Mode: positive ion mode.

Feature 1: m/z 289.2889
- <55.055, 102> C4H7+
- <57.070, 79> C4H9+
- <67.055, 475> C5H7+
- <69.070, 237> C5H9+
- <71.086, 48> C5H11+
- <79.054, 142> C6H7+
- <81.070, 799> C6H9+
- <83.086, 219> C6H11+
- <93.070, 273> C7H9+
- <95.086, 908> C7H11+
- <97.101, 181> C7H13+
- <105.070, 43> C8H9+
- <107.085, 267> C8H11+
- <109.101, 590> C8H13+
- <111.117, 91> C8H15+
- <121.101, 683>
- <123.117, 295>
- <133.101, 56>
- <135.117, 573>
- <137.132, 147> C10H17+
- <145.101, 46>
- <147.117, 52> C11H15+
- <149.133, 340> C11H17+
- <151.148, 79> C11H19+
- <163.148, 237> C12H19+
- <165.164, 46> C12H21+
- <177.164, 117> C13H21+
- <191.180, 91> C14H23+ loss of C7H14
- <193.194, 94> C14H25+ loss of C7H12
- <205.195, 53> C15H25+ loss of C6H12
- <207.210, 69> C15H27+ loss of C6H10
- <219.211, 51> C16H27+ loss of C5H10
- <233.080, 67>
- <233.227, 51> C17H29+ loss of C4H8
- <271.243, 54>
- <289.289, 999> C21H37+ precursor
ID: The ion is C21H37+. Retention time: 7.1 min.

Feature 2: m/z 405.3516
- <69.070, 111> C5H9+
- <81.070, 159> C6H9+
- <93.070, 81> C7H9+
- <95.085, 274> C7H11+
- <105.070, 70> C8H9+
- <107.085, 169> C8H11+
- <109.101, 216> C8H13+
- <119.085, 143> C9H11+
- <121.101, 280>
- <123.117, 184>
- <133.101, 169>
- <135.117, 147>
- <137.132, 80> C10H17+
- <145.101, 97> C11H13+
- <147.117, 123> C11H15+
- <149.132, 96> C11H17+
- <159.117, 125> C12H15+
- <161.132, 134> C12H17+
- <163.148, 103> C12H19+
- <173.132, 105> C13H17+
- <175.148, 213> C13H19+
- <177.164, 104> C13H21+
- <187.148, 132> C14H19+
- <189.164, 170> C14H21+
- <199.148, 71> C15H19+
- <201.164, 218> C15H21+
- <203.179, 118> C15H23+
- <215.179, 109> C16H23+
- <229.195, 122> C17H25+
- <267.211, 96> C20H27+
- <269.226, 72> C20H29+
- <295.242, 76> C22H31+
- <309.257, 98> C23H33+ loss of C7H12
- <321.257, 65> C24H33+ loss of C6H12
- <335.273, 73> C25H35+ loss of C5H10
- <405.351, 999> C30H45+ precursor
ID: The ion is C30H45+. Retention time: 7.1 min.

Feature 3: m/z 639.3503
- <67.055, 73> C5H7+
- <81.070, 132> C6H9+
- <83.086, 81> C6H11+
- <91.054, 74> C7H7+
- <93.070, 115> C7H9+
- <95.085, 147> C7H11+
- <105.070, 94> C8H9+
- <107.085, 113> C8H11+
- <109.101, 79> C8H13+
- <119.085, 109> C9H11+
- <131.086, 92> C10H11+
- <133.101, 70>
- <143.085, 121> C11H11+
- <145.101, 126> C11H13+
- <155.086, 87> C12H11+
- <157.101, 113> C12H13+
- <159.080, 74> C11H11O+
- <159.117, 175> C12H15+
- <169.102, 87> C13H13+
- <171.080, 75> C12H11O+
- <173.096, 82> C12H13O+
- <183.117, 92> C14H15+
- <185.096, 90> C13H13O+
- <197.096, 89> C14H13O+
- <215.107, 75> C14H15O2+
- <225.127, 97> C16H17O+
- <243.138, 177> C16H19O2+
- <267.174, 92> C19H23O+
- <295.169, 101> C20H23O2+
- <313.180, 83> C20H25O3+
- <335.162, 187> C20H24NaO3+
- <339.223, 85>
- <353.173, 228> C20H26NaO4+
- <519.307, 999> C31H44NaO5+
- <537.317, 118> C31H46NaO6+
- <579.332, 148> C35H47O7+ loss of H5NaO2
ID: Likely formula C35H52O9 ([M+Na]+, ion C35H52NaO9+). Retention time: 7.0 min.

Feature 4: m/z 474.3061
- <67.054, 78> C5H7+
- <69.070, 26>
- <81.070, 239> C6H9+
- <91.054, 42> C7H7+
- <93.070, 41> C7H9+
- <95.049, 28>
- <95.086, 47> C7H11+
- <105.070, 39>
- <107.086, 90> C8H11+
- <109.101, 299> C8H13+
- <120.081, 41>
- <123.117, 688>
- <133.101, 221>
- <151.112, 289> C10H15O+
- <169.122, 999> C10H17O2+
- <229.144, 45> C12H21O4+
ID: Likely formula C24H40O8 ([M+NH4]+, ion C24H44NO8+). Class: Carboxylic acids and derivatives. Retention time: 7.1 min.

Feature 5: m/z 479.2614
- <67.055, 26> C5H7+
- <69.070, 13>
- <81.070, 56> C6H9+
- <107.085, 15> C8H11+
- <109.101, 73> C8H13+
- <109.108, 13>
- <123.117, 98>
- <133.101, 48>
- <151.112, 25> C10H15O+
- <169.122, 44> C10H17O2+
- <191.104, 268> C10H16NaO2+
- <251.125, 77> C12H20NaO4+
- <311.146, 190> C14H24NaO6+
- <327.407, 13>
- <359.220, 33> C20H32NaO4+
- <419.241, 335> C22H36NaO6+ loss of C2H4O2
- <479.261, 999> C24H40NaO8+ precursor
ID: Likely formula C24H40O8 ([M+Na]+, ion C24H40NaO8+). Retention time: 7.1 min.

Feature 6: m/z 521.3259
- <57.070, 22>
- <67.055, 24>
- <69.070, 49> C5H9+
- <81.070, 248> C6H9+
- <95.086, 149> C7H11+
- <105.034, 196> C7H5O+
- <137.132, 72> C10H17+
- <177.018, 60> C9H5O4+
- <195.029, 86> C9H7O5+
- <219.102, 63> C13H15O3+
- <233.081, 28>
- <255.065, 510> C15H11O4+
- <299.129, 20>
- <311.128, 999> C19H19O4+
- <343.227, 29>
- <367.190, 69> C23H27O4+
- <379.190, 93> C24H27O4+
- <503.316, 65> C33H43O4+ loss of H2O
- <521.328, 22> C33H45O5+ precursor
ID: Ion formula probably C33H45O5+. Retention time: 7.1 min.

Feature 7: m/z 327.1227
- <55.055, 197> C4H7+
- <57.070, 334> C4H9+
- <67.055, 266> C5H7+
- <69.070, 510> C5H9+
- <71.086, 237> C5H11+
- <79.054, 72> C6H7+
- <81.070, 543> C6H9+
- <83.086, 454> C6H11+
- <93.070, 121> C7H9+
- <95.086, 557> C7H11+
- <97.065, 102> C6H9O+
- <97.101, 472> C7H13+
- <105.033, 270> C7H5O+
- <107.085, 147> C8H11+
- <109.101, 344> C8H13+
- <111.117, 210>
- <119.086, 84> C9H11+
- <121.101, 306>
- <123.117, 197>
- <133.101, 114>
- <135.117, 243>
- <141.127, 112>
- <147.117, 96> C11H15+
- <149.132, 111>
- <161.132, 103>
- <175.148, 78>
- <177.018, 160> C9H5O4+
- <195.029, 999> C9H7O5+
- <231.065, 179> C13H11O4+ loss of C6H8O
- <249.076, 209> C13H13O5+ loss of C6H6
- <255.065, 814> C15H11O4+ loss of C4H8O
- <273.257, 138>
- <291.268, 182>
- <309.112, 191> C19H17O4+ loss of H2O
- <309.282, 121>
- <327.122, 455> C19H19O5+ precursor
ID: The ion is C19H19O5+. Retention time: 7.1 min.

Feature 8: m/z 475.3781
- <59.050, 118>
- <67.055, 143> C5H7+
- <69.070, 420> C5H9+
- <81.070, 449> C6H9+
- <83.086, 110> C6H11+
- <93.070, 356> C7H9+
- <95.086, 471> C7H11+
- <97.065, 140>
- <105.070, 105> C8H9+
- <107.086, 605> C8H11+
- <109.101, 608> C8H13+
- <111.080, 118>
- <119.086, 140> C9H11+
- <121.101, 516>
- <123.117, 438>
- <124.120, 146>
- <125.060, 299>
- <133.101, 262>
- <135.080, 164> C9H11O+
- <135.117, 214>
- <137.132, 187> C10H17+
- <139.112, 130>
- <145.101, 135> C11H13+
- <147.117, 147> C11H15+
- <149.096, 408> C10H13O+
- <149.133, 999> C11H17+
- <151.112, 145>
- <159.117, 161> C12H15+
- <161.133, 161> C12H17+
- <167.143, 213>
- <169.122, 271> C10H17O2+
- <170.126, 198>
- <177.164, 249> C13H21+
- <201.164, 330>
- <223.170, 110> C14H23O2+
- <303.232, 140>
ID: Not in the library, but it fragments like 11-oxo-alpha-amyrin (CC1CCC2(C)CCC3(C)C(=CC(=O)C4C5(C)CCC(O)C(C)(C)C5CCC43C)C2C1C) offset by +34.0055 = +H2O2. Likely C30H50O4, observed as [M+H]+. Treat the relationship as a lead only. Retention time: 7.0 min.

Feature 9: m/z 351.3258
- <55.055, 349> C4H7+
- <57.070, 282> C4H9+
- <67.055, 360> C5H7+
- <69.070, 906> C5H9+
- <71.086, 177> C5H11+
- <79.054, 117> C6H7+
- <81.070, 788> C6H9+
- <83.086, 874> C6H11+
- <93.070, 253> C7H9+
- <95.086, 881> C7H11+
- <97.065, 161> C6H9O+
- <97.101, 999> C7H13+
- <105.070, 105> C8H9+
- <107.086, 310> C8H11+
- <109.101, 589> C8H13+
- <111.080, 127> C7H11O+
- <111.117, 485> C8H15+
- <119.086, 124> C9H11+
- <121.101, 513>
- <123.117, 308>
- <125.096, 108> C8H13O+
- <125.132, 119> C9H17+
- <133.101, 209>
- <135.117, 516>
- <137.132, 124> C10H17+
- <139.112, 92> C9H15O+
- <147.117, 176> C11H15+
- <149.132, 303> C11H17+
- <161.133, 166> C12H17+
- <163.148, 171> C12H19+
- <175.148, 125> C13H19+
- <177.164, 99> C13H21+
- <189.164, 99> C14H21+
- <205.195, 87> C15H25+
- <301.289, 436> C22H37+ loss of CH6O2
- <319.299, 395> C22H39O+ loss of CH4O
ID: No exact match. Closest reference: FA 18:1;O methyl ester ([M+H-H2O]+ 295.2632), shifted by +56.0626 (+C4H8). That gives C23H43O2+. Probably C4H8 more (longer chain); the site is not known. Treat the relationship as a lead only. Retention time: 7.0 min.

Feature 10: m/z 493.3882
- <55.055, 137> C4H7+
- <59.050, 142> C3H7O+
- <67.055, 299> C5H7+
- <69.070, 410> C5H9+
- <81.070, 420> C6H9+
- <93.070, 413> C7H9+
- <95.049, 719> C6H7O+
- <95.086, 625> C7H11+
- <97.065, 152> C6H9O+
- <105.070, 155> C8H9+
- <107.085, 555> C8H11+
- <109.101, 607> C8H13+
- <111.117, 135> C8H15+
- <113.060, 359> C6H9O2+
- <119.085, 206> C9H11+
- <121.101, 654>
- <123.117, 172>
- <125.060, 392> C7H9O2+
- <125.096, 128> C8H13O+
- <133.101, 235>
- <135.080, 230> C9H11O+
- <135.117, 300>
- <137.132, 204> C10H17+
- <139.112, 126> C9H15O+
- <145.101, 172> C11H13+
- <147.117, 225> C11H15+
- <149.096, 418> C10H13O+
- <149.132, 999> C11H17+
- <159.117, 205> C12H15+
- <161.132, 354> C12H17+
- <167.143, 230> C11H19O+
- <177.164, 405> C13H21+
- <201.164, 321> C15H21+
- <223.169, 139> C14H23O2+
- <303.233, 146> C20H31O2+
- <493.389, 234> C30H53O5+ precursor
ID: Likely formula C30H52O5 ([M+H]+, ion C30H53O5+). Retention time: 7.0 min.

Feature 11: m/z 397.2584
- <55.055, 70> C4H7+
- <57.070, 62> C4H9+
- <67.055, 282> C5H7+
- <69.070, 183> C5H9+
- <71.050, 35>
- <71.086, 46> C5H11+
- <79.054, 38>
- <81.070, 601> C6H9+
- <83.049, 35>
- <83.086, 96> C6H11+
- <85.101, 31>
- <86.096, 36>
- <91.054, 64> C7H7+
- <93.070, 91> C7H9+
- <95.049, 64> C6H7O+
- <95.086, 249> C7H11+
- <97.101, 67> C7H13+
- <105.070, 72> C8H9+
- <107.085, 133> C8H11+
- <109.065, 30>
- <109.101, 544> C8H13+
- <121.101, 63>
- <123.117, 999>
- <132.102, 28>
- <133.101, 353>
- <135.117, 38>
- <137.132, 34>
- <149.133, 34>
- <151.112, 382> C10H15O+
- <159.117, 30>
- <161.132, 36>
- <163.147, 31>
- <169.122, 612> C10H17O2+
- <175.148, 26>
- <295.299, 27>
- <327.316, 43>
ID: The ion is C22H37O6+. Retention time: 7.1 min.

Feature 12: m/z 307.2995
- <55.055, 268> C4H7+
- <57.070, 253> C4H9+
- <67.055, 440> C5H7+
- <69.070, 632> C5H9+
- <71.049, 64> C4H7O+
- <71.086, 151> C5H11+
- <79.054, 91> C6H7+
- <81.070, 849> C6H9+
- <83.086, 621> C6H11+
- <85.065, 59> C5H9O+
- <85.101, 76> C6H13+
- <93.070, 175> C7H9+
- <95.086, 999> C7H11+
- <97.065, 33>
- <97.101, 481> C7H13+
- <99.080, 45> C6H11O+
- <107.086, 153> C8H11+
- <109.101, 620> C8H13+
- <111.080, 34>
- <111.117, 196> C8H15+
- <113.096, 35>
- <121.101, 299>
- <123.117, 306>
- <125.132, 52> C9H17+
- <135.117, 290>
- <137.132, 132> C10H17+
- <149.132, 164> C11H17+
- <151.148, 68> C11H19+
- <163.148, 92> C12H19+
- <165.163, 40>
- <177.164, 48> C13H21+
- <179.179, 35>
- <193.195, 32>
- <289.252, 30>
- <289.288, 155> C21H37+ loss of H2O
- <307.299, 642> C21H39O+ precursor
ID: The ion is C21H39O+. Retention time: 7.1 min.

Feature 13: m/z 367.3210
- <55.055, 231> C4H7+
- <57.070, 252> C4H9+
- <67.055, 433> C5H7+
- <69.070, 638> C5H9+
- <71.086, 176> C5H11+
- <79.055, 72> C6H7+
- <81.070, 867> C6H9+
- <83.086, 601> C6H11+
- <85.065, 45> C5H9O+
- <85.101, 92> C6H13+
- <93.070, 185> C7H9+
- <95.086, 999> C7H11+
- <97.101, 543> C7H13+
- <99.080, 38>
- <107.085, 168> C8H11+
- <109.101, 594> C8H13+
- <111.117, 209> C8H15+
- <121.101, 315>
- <123.117, 277>
- <125.132, 61> C9H17+
- <135.117, 262>
- <137.132, 122> C10H17+
- <141.127, 40>
- <149.133, 180> C11H17+
- <151.148, 58> C11H19+
- <155.143, 34>
- <163.148, 111> C12H19+
- <177.164, 50> C13H21+
- <185.132, 37>
- <195.029, 49>
- <255.065, 123>
- <289.289, 77> C21H37+ loss of C2H6O3
- <307.300, 71> C21H39O+ loss of C2H4O2
- <311.127, 159>
- <325.310, 820> C21H41O2+ loss of C2H2O
- <367.319, 136> C23H43O3+ precursor
ID: The ion is C23H43O3+. Class: Glycerolipids. Retention time: 7.0 min.

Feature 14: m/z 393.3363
- <55.055, 502> C4H7+
- <57.034, 147> C3H5O+
- <57.070, 252> C4H9+
- <67.055, 262> C5H7+
- <69.070, 999> C5H9+
- <71.086, 132> C5H11+
- <79.054, 85> C6H7+
- <81.070, 558> C6H9+
- <83.086, 899> C6H11+
- <85.101, 65> C6H13+
- <91.054, 51> C7H7+
- <93.070, 165> C7H9+
- <95.086, 583> C7H11+
- <97.065, 93> C6H9O+
- <97.101, 774> C7H13+
- <105.070, 64> C8H9+
- <107.085, 162> C8H11+
- <109.101, 349> C8H13+
- <111.080, 61> C7H11O+
- <111.117, 263> C8H15+
- <119.086, 93> C9H11+
- <121.101, 245>
- <123.117, 155>
- <125.096, 72> C8H13O+
- <125.132, 62> C9H17+
- <133.101, 136>
- <135.117, 204>
- <137.132, 74> C10H17+
- <139.112, 63> C9H15O+
- <147.117, 92> C11H15+
- <149.132, 117> C11H17+
- <161.133, 70> C12H17+
- <163.148, 55> C12H19+
- <175.148, 50> C13H19+
- <319.299, 79> C22H39O+ loss of C3H6O2
- <393.337, 563> C25H45O3+ precursor
ID: The ion is C25H45O3+. Class: Glycerolipids. Retention time: 7.0 min.

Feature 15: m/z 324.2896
- <55.055, 28>
- <57.070, 24>
- <62.060, 999> C2H8NO+
- <67.055, 72> C5H7+
- <69.070, 44> C5H9+
- <70.065, 413> C4H8N+
- <79.054, 23>
- <81.070, 120> C6H9+
- <83.086, 46> C6H11+
- <95.086, 120> C7H11+
- <97.101, 26>
- <107.086, 29>
- <109.101, 54> C8H13+
- <119.086, 23>
- <121.101, 28>
- <123.117, 28>
- <144.102, 313> C7H14NO2+
- <147.117, 21>
- <163.148, 22>
- <250.216, 31>
- <306.280, 42> C20H36NO+ loss of H2O
- <307.263, 34>
- <324.291, 155> C20H38NO2+ precursor
ID: Lipid: NAE 18:2 (C20H37NO2, [M+H]+). Retention time: 7.0 min.

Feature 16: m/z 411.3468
- <55.055, 495> C4H7+
- <57.034, 214> C3H5O+
- <57.070, 223> C4H9+
- <67.055, 468> C5H7+
- <69.070, 999> C5H9+
- <71.049, 73> C4H7O+
- <71.086, 131> C5H11+
- <79.054, 106> C6H7+
- <81.070, 849> C6H9+
- <83.086, 890> C6H11+
- <85.101, 65> C6H13+
- <93.070, 193> C7H9+
- <95.086, 928> C7H11+
- <97.065, 92> C6H9O+
- <97.101, 820> C7H13+
- <105.070, 59> C8H9+
- <107.085, 172> C8H11+
- <109.101, 526> C8H13+
- <111.081, 76> C7H11O+
- <111.117, 241> C8H15+
- <119.085, 83> C9H11+
- <121.101, 313>
- <123.117, 229>
- <125.096, 72> C8H13O+
- <133.101, 102>
- <135.117, 260>
- <137.132, 100> C10H17+
- <139.112, 71> C9H15O+
- <147.117, 94> C11H15+
- <149.132, 147> C11H17+
- <161.132, 79> C12H17+
- <163.148, 78> C12H19+
- <301.289, 102> C22H37+
- <319.299, 216> C22H39O+ loss of C3H8O3
- <393.336, 244> C25H45O3+ loss of H2O
- <411.347, 739> C25H47O4+ precursor
ID: The ion is C25H47O4+. Retention time: 7.0 min.

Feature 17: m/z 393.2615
- <55.055, 459> C4H7+
- <57.034, 122> C3H5O+
- <57.070, 228> C4H9+
- <67.055, 286> C5H7+
- <69.070, 999> C5H9+
- <71.086, 113> C5H11+
- <79.054, 68> C6H7+
- <81.070, 604> C6H9+
- <83.086, 878> C6H11+
- <85.101, 74> C6H13+
- <93.070, 156> C7H9+
- <95.086, 621> C7H11+
- <97.065, 100> C6H9O+
- <97.101, 800> C7H13+
- <105.070, 72> C8H9+
- <107.085, 179> C8H11+
- <109.101, 325> C8H13+
- <111.081, 70> C7H11O+
- <111.117, 289> C8H15+
- <113.021, 334> C3H6NaO3+
- <119.085, 87> C9H11+
- <121.101, 239>
- <123.117, 139>
- <133.101, 111>
- <135.117, 203>
- <137.132, 73> C10H17+
- <139.112, 65> C9H15O+
- <147.117, 91> C11H15+
- <149.133, 138> C11H17+
- <161.133, 68> C12H17+
- <163.148, 76> C12H19+
- <175.148, 66> C13H19+
- <303.229, 205> C18H32NaO2+ loss of C3H6O3
- <319.299, 92>
- <375.250, 118> C21H36NaO4+ loss of H2O
- <393.258, 67> C21H38NaO5+ precursor
ID: The ion is C21H38NaO5+. Another ion of the same compound would help confirm this. Retention time: 7.0 min.

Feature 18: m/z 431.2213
- <55.055, 32>
- <57.070, 44> C4H9+
- <67.054, 60> C5H7+
- <69.070, 68> C5H9+
- <81.070, 126> C6H9+
- <83.086, 67> C6H11+
- <93.070, 69> C7H9+
- <95.085, 156> C7H11+
- <97.101, 68> C7H13+
- <105.033, 714> C7H5O+
- <107.085, 85> C8H11+
- <109.101, 115> C8H13+
- <120.081, 98>
- <121.084, 45>
- <121.101, 56>
- <123.117, 53>
- <135.044, 44> C8H7O2+
- <135.117, 96>
- <137.132, 30>
- <149.133, 35>
- <166.086, 71>
- <167.090, 36>
- <231.065, 291> C13H11O4+
- <249.075, 132>
- <281.080, 43>
- <285.112, 40> C17H17O4+
- <297.112, 56> C18H17O4+
- <309.112, 999> C19H17O4+
- <323.128, 32>
- <325.310, 151>
- <335.164, 31>
- <349.144, 83> C22H21O4+ loss of C6H10
- <363.159, 426> C23H23O4+ loss of C5H8
- <375.158, 73> C24H23O4+ loss of C4H8
- <413.213, 44>
- <431.221, 519> C28H31O4+ precursor
ID: The ion is C28H31O4+. Class: Benzene and substituted derivatives. Retention time: 7.1 min.

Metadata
Source given for the study: environmental samples
Acquired on: Q Exactive
Method: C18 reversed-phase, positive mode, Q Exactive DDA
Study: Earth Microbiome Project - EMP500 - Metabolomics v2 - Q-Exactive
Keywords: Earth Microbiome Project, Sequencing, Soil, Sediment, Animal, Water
